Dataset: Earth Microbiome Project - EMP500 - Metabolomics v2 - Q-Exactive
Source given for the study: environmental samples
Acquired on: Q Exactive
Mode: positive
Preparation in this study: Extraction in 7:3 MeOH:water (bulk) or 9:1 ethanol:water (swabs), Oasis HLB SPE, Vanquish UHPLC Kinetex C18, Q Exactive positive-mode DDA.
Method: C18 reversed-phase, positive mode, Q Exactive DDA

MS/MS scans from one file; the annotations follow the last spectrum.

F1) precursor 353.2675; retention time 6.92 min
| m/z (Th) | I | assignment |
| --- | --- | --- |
| 67.0546 | 35 | C5H7+ |
| 81.0701 | 51 | C6H9+ |
| 93.0699 | 24 | C7H9+ |
| 95.0855 | 45 | C7H11+ |
| 107.0855 | 21 | C8H11+ |
| 109.1012 | 28 | C8H13+ |
| 121.1012 | 23 |  |
| 135.1168 | 20 |  |
| 261.2214 | 50 | C18H29O+ (loss of C3H8O3) |
| 353.2665 | 100 | C21H37O4+ (precursor) |
F2) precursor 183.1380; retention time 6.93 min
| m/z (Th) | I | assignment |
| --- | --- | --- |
| 71.0131 | 57 | C3H3O2+ (loss of C8H16) |
| 81.0700 | 40 | C6H9+ (loss of C5H10O2) |
| 95.0856 | 33 | C7H11+ (loss of C4H8O2) |
| 99.0441 | 42 | C5H7O2+ (loss of C6H12) |
| 113.0597 | 23 | C6H9O2+ (loss of C5H10) |
| 123.1166 | 17 | C9H15+ (loss of C2H4O2) |
| 147.1169 | 28 | C11H15+ (loss of 2 H2O) |
| 155.0852 | 17 |  |
| 165.1275 | 17 | C11H17O+ (loss of H2O) |
| 183.1378 | 100 | C11H19O2+ (precursor) |
F3) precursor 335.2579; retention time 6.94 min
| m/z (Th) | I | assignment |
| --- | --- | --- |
| 67.0546 | 57 | C5H7+ |
| 79.0545 | 23 | C6H7+ |
| 81.0701 | 68 | C6H9+ |
| 93.0699 | 36 | C7H9+ |
| 95.0856 | 67 | C7H11+ |
| 107.0856 | 26 | C8H11+ |
| 109.1012 | 35 | C8H13+ |
| 121.1011 | 28 |  |
| 135.1167 | 22 |  |
| 335.2583 | 100 | C21H35O3+ (precursor) |

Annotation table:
F1 (353.2675): C21H36O4, seen as [M+H]+: MG 18:3. Belongs to monoacylglycerol.
F2 (183.1380): The ion is C11H19O2+.
F3 (335.2579): The ion is C21H35O3+.
